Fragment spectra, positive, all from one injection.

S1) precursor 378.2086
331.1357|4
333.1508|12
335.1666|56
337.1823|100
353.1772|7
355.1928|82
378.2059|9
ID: Unknown. Retention 8.3 min.

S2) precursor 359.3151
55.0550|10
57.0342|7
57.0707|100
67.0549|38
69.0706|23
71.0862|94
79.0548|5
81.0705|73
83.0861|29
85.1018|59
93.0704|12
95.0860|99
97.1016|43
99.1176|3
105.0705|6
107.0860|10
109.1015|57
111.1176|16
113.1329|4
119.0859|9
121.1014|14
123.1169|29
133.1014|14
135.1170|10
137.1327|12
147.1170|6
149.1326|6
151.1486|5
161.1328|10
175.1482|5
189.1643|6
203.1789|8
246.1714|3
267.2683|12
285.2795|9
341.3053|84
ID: C21H42O4, seen as [M+H]+: MG 18:0. The spectrum gives chain length, not branching or attachment site. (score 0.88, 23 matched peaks). Retention 8.4 min.
Peak assignments: 55.0550 = C4H7+ | 57.0342 = C3H5O+ | 57.0707 = C4H9+ | 67.0549 = C5H7+ | 69.0706 = C5H9+ | 71.0862 = C5H11+ | 79.0548 = C6H7+ | 81.0705 = C6H9+ | 83.0861 = C6H11+ | 85.1018 = C6H13+ | 93.0704 = C7H9+ | 95.0860 = C7H11+ | 97.1016 = C7H13+ | 99.1176 = C7H15+ | 107.0860 = C8H11+ | 109.1015 = C8H13+ | 111.1176 = C8H15+ | 119.0859 = C9H11+ | 121.1014 = C9H13+ | 123.1169 = C9H15+ | 135.1170 = C10H15+ | 137.1327 = C10H17+ | 147.1170 = C11H15+ | 341.3053 = C21H41O3+

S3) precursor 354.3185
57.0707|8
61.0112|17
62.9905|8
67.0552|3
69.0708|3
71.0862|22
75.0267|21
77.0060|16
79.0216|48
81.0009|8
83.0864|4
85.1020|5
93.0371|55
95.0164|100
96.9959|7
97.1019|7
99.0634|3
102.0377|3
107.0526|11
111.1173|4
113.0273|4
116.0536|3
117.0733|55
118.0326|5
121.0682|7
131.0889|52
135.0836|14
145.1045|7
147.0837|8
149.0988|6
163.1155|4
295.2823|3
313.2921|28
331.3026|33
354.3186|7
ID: No annotation. Retention 8.6 min.

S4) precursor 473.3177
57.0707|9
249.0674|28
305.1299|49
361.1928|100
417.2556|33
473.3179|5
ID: Likely formula C29H45O3P ([M+H]+, ion C29H46O3P+). Retention 9.1 min.
Peak assignments: 57.0707 = C4H9+ | 249.0674 = C13H14O3P+ | 305.1299 = C17H22O3P+ | 361.1928 = C21H30O3P+ | 417.2556 = C25H38O3P+ | 473.3179 = precursor
Possible structures for C29H45O3P [M+H]+ (probability): 0.25 CC(C)(C)c1ccc(OP(C)(=O)Oc2ccc(C(C)(C)C)cc2C(C)(C)C)c(C(C)(C)C)c1 | 0.14 bis(2,4-ditert-butylphenyl) methyl phosphite, COP(Oc1ccc(C(C)(C)C)cc1C(C)(C)C)Oc1ccc(C(C)(C)C)cc1C(C)(C)C | 0.11 Cc1cc(C(C)(C)C)c(OP(O)Oc2ccc(C(C)(C)C)cc2C(C)(C)C)c(C(C)(C)C)c1 | 0.50 something else

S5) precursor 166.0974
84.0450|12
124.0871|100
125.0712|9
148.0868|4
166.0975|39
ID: The ion is C8H12N3O+. Retention 9.3 min.
Peak assignments: 84.0450 = C4H6NO+ | 124.0871 = C6H10N3+ | 125.0712 = C6H9N2O+ | 166.0975 = precursor

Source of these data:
Species: Mus musculus
MS platform: Q Exactive
Treatment: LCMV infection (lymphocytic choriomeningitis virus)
Extract: 80% methanol
Method: C18 RP UHPLC, Q Exactive, positive mode
Material: blood serum
Study: Lab Serum Samples 11122019
